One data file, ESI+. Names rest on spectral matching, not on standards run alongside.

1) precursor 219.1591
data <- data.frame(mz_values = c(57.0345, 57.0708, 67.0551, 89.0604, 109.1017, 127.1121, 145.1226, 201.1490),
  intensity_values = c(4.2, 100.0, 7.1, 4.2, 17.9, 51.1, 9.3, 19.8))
[M+H]+ of MG 8:0, C11H22O4; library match, given at the level the spectrum supports. Compound class: monoacylglycerol. RT 812 s.

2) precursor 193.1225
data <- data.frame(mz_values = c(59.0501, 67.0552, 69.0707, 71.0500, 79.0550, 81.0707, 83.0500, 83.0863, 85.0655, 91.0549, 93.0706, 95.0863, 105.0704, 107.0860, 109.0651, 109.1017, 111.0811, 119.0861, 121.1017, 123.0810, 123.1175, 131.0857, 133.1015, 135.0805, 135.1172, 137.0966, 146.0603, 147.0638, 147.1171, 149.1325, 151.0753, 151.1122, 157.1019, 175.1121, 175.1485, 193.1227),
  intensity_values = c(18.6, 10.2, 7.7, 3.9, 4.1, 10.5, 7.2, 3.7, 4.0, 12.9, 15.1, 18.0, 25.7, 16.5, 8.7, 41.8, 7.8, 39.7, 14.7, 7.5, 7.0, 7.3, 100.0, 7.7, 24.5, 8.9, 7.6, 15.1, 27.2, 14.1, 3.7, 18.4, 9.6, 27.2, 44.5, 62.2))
Ion formula C12H17O2+; adduct and structure open. (p = 1.00). RT 812 s.

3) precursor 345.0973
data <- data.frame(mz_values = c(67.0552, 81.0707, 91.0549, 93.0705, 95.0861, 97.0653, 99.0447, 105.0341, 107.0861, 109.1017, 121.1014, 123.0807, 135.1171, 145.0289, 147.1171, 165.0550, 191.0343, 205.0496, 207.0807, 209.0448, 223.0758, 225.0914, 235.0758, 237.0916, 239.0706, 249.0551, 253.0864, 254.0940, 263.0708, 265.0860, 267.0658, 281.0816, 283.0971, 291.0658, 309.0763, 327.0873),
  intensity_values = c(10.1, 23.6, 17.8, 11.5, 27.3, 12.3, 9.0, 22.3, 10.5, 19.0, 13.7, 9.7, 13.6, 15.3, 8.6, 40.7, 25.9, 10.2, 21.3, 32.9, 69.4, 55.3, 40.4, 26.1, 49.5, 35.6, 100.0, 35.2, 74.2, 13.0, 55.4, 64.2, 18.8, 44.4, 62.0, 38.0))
Ion formula C18H17O7+; adduct and structure open. (p = 1.00). RT 813 s.

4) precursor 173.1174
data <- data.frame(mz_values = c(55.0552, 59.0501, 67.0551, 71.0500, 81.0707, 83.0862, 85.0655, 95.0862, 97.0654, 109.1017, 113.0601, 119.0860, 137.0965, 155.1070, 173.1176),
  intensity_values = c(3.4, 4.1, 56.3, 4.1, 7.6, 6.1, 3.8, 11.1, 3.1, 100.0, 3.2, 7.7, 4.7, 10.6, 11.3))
Ion C9H17O3+, likely [M+H]+ of C9H16O3; structure open. (p = 0.95). RT 813 s.

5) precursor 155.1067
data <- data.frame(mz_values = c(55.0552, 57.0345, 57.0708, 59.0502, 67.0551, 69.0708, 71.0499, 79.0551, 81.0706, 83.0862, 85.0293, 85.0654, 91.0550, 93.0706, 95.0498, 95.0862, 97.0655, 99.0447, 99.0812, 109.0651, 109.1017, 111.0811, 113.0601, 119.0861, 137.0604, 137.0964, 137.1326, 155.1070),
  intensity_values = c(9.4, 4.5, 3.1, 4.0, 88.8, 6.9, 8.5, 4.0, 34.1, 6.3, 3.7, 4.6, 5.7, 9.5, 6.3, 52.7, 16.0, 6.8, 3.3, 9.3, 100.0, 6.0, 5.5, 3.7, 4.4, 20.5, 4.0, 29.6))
Ion formula C9H15O2+; adduct and structure open. (p = 1.00). RT 814 s.

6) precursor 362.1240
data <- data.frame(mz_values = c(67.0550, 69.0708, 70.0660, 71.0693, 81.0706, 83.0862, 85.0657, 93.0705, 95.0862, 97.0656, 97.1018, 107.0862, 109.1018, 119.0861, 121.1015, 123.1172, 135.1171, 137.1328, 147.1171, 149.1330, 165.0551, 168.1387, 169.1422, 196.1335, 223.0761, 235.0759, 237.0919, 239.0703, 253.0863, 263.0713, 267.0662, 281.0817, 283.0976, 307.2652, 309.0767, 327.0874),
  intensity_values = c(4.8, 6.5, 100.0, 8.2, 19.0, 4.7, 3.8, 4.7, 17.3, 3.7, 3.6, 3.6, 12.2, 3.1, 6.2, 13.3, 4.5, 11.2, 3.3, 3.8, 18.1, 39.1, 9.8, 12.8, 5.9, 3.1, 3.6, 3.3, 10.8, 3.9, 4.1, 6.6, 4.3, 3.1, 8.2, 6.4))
Ion formula C18H20NO7+; adduct and structure open. (p = 0.99). RT 814 s.

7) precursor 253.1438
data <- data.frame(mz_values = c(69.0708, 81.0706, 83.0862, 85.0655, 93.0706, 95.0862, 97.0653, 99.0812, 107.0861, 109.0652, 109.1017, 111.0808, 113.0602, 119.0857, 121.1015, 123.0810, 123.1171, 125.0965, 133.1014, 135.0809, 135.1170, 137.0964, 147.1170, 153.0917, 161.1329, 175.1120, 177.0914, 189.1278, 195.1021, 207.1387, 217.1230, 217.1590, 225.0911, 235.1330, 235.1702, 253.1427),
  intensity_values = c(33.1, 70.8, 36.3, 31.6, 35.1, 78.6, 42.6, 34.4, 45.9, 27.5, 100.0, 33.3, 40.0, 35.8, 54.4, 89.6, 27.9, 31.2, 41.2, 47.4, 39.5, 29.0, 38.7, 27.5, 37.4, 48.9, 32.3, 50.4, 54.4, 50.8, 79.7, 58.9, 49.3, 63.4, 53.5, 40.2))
Ion C14H21O4+, likely [M+H]+ of C14H20O4; structure open. (p = 0.84). RT 815 s.

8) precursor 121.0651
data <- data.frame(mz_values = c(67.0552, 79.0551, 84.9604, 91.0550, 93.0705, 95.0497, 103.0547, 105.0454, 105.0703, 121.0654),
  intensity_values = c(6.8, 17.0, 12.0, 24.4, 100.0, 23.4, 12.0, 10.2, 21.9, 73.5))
Ion formula C8H9O+; adduct and structure open. Class: Benzene and substituted derivatives. (p = 1.00). RT 816 s.

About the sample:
Source: Mus musculus
Acquired on: Q-Exactive
Study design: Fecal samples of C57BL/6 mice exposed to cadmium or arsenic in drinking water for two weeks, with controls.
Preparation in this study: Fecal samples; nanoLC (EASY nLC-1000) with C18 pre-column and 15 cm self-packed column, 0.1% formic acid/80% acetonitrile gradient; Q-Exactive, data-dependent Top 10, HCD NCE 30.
Time: 2 weeks exposure
Strain: C57BL/6
Method: nanoLC Q-Exactive positive DDA
Material: feces
Medium: drinking water
Study: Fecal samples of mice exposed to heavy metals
